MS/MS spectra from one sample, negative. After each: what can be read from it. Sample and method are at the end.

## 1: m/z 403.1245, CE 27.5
strong (>30%): 195.030 [C9H7O5-] 208.038 [C10H8O5-•] 223.061 [C11H11O5-] 373.114 [C16H21O10- (loss of CH2O)] 403.124 [C17H23O11- precursor]
medium (5-30%): 59.014 [C2H3O2-] 61.988 71.014 [C3H3O2-] 89.024 [C3H5O3-] 123.009 125.025 [C6H5O3-] 138.032 [C7H6O3-•] 139.040 [C7H7O3-] 153.056 [C8H9O3-] 165.019 [C8H5O4-] 180.007 180.043 [C9H8O4-•] 193.014 [C9H5O5-] 196.037 [C9H8O5-•] 211.061 [C10H11O5-] 358.090 385.113
ID: Composition C17H23O11-; not identified further. (p = 1.00).

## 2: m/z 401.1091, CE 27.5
strong (>30%): 87.009 [C3H3O3-] 96.960 193.050 [C10H9O4-] 265.071 [C13H13O6-] 295.082 [C14H15O7-] 401.109 [C17H21O11- precursor]
medium (5-30%): 59.014 [C2H3O2-] 71.014 [C3H3O2-] 89.025 [C3H5O3-] 134.038 [C8H6O2-•] 135.046 [C8H7O2-] 149.009 [C4H5O6-] 161.024 [C9H5O3-] 163.040 [C9H7O3-] 164.048 [C9H8O3-•] 178.064 [C10H10O3-•] 179.035 [C9H7O4-] 179.071 [C10H11O3-] 191.035 [C10H7O4-] 277.071 [C14H13O6-] 341.109 355.104 [C16H19O9- (loss of CH2O2)]
ID: Composition C17H21O11-; not identified further. (p = 0.98).

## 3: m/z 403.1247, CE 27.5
strong (>30%): 208.038 [C10H8O5-•] 223.061 [C11H11O5-]
medium (5-30%): 59.014 [C2H3O2-] 71.014 [C3H3O2-] 89.024 [C3H5O3-] 101.024 [C4H5O3-] 123.009 138.032 [C7H6O3-•] 139.004 165.019 [C8H5O4-] 193.014 [C9H5O5-] 403.124 [C17H23O11- precursor]
weak (<5%): 113.024 [C5H5O3-] 119.035 [C4H7O4-] 137.024 [C7H5O3-] 180.043 224.064
ID: Likely formula C17H24O11 ([M-H]-, ion C17H23O11-). (p = 1.00).
Structure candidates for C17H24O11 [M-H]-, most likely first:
  COc1cc(C(=O)C(O)COC2OC(CO)C(O)C(O)C2O)cc(OC)c1O (in silico) (20%)
  something else (80%)

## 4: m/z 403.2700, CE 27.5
strong (>30%): 329.233 [C18H33O5- (loss of C3H6O2)]
medium (5-30%): 59.014 [C2H3O2-] 61.988 91.040 [C3H7O3-] 99.082 [C6H11O-] 139.113 [C9H15O-] 171.103 [C9H15O3-] 211.134 [C12H19O3-] 229.144 [C12H21O4-] 311.223 [C18H31O4- (loss of C3H8O3)] 330.237
ID: Composition C21H39O7-; not identified further. Likely class: Fatty Acyls. (p = 1.00).

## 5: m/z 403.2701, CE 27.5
strong (>30%): 211.134 [C12H19O3-] 329.233 [C18H33O5- (loss of C3H6O2)]
medium (5-30%): 59.014 [C2H3O2-] 61.988 91.040 [C3H7O3-] 171.103 [C9H15O3-] 183.139 [C11H19O2-] 229.144 [C12H21O4-] 311.223 [C18H31O4- (loss of C3H8O3)] 330.237
weak (<5%): 89.024 [C3H5O3-] 99.082 [C6H11O-]
ID: Composition C21H39O7-; not identified further. Likely class: Fatty Acyls. (p = 1.00).

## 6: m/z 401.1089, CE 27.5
strong (>30%): 59.014 [C2H3O2-] 87.009 [C3H3O3-] 89.024 [C3H5O3-] 179.072 [C10H11O3-] 265.072 [C13H13O6-] 295.082 [C14H15O7-] 341.109 401.109 [C17H21O11- precursor]
medium (5-30%): 71.014 [C3H3O2-] 72.993 [C2HO3-] 85.030 [C4H5O2-] 112.896 113.024 [C5H5O3-] 133.014 [C4H5O5-] 163.040 [C9H7O3-] 178.064 [C10H10O3-•] 179.056 [C6H11O6-] 191.035 [C10H7O4-] 209.083 [C11H13O4-] 277.071 [C14H13O6-] 324.851 355.104 [C16H19O9- (loss of CH2O2)]
ID: Composition C17H21O11-; not identified further. (p = 0.98).

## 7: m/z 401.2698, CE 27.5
strong (>30%): 99.045 [C5H7O2-] 401.270 [C25H37O4- precursor]
medium (5-30%): 99.926 121.030 [C7H5O2-] 301.217 [C20H29O2-] 319.229 [C20H31O3- (loss of C5H6O)]
weak (<5%): 55.019 [C3H3O-] 81.035 [C5H5O-] 82.027 101.035 103.057 118.034 279.095
ID: Likely formula C25H38O4 ([M-H]-, ion C25H37O4-). (p = 0.98).
Structure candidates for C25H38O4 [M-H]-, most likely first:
  CC=C(C)C(=O)OC1CC(C)(C)C2CC=C(C)C(CCC(C)=CC(=O)O)C2(C)C1 (34%)
  CC=C(C)C(=O)OCC1(C)CCCC2(C)C(CCC(C)=CC(=O)O)C(C)=CCC12 (12%)
  C=C1CCC2C3(C)CCCC(C)(C(=O)O)C3CCC2(CC)C1OC(=O)C(C)=CC (11%)
  CC(C)=CCCC1(C)C=CC(OC(=O)C=C(C)C)C2(C)OC2CCC(CO)=CC1 (6%)
  C=C1CCC2OC2(C)C(OC(=O)C=C(C)C)C=CC(C)(CCC=C(C)C)CC1O (5%)
  something else (32%)

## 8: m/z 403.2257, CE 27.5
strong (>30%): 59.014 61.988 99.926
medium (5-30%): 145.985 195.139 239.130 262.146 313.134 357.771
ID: Not annotated.

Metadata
Species named by the depositors: Sagittaria trifolia
Instrument: Q Exactive
Title: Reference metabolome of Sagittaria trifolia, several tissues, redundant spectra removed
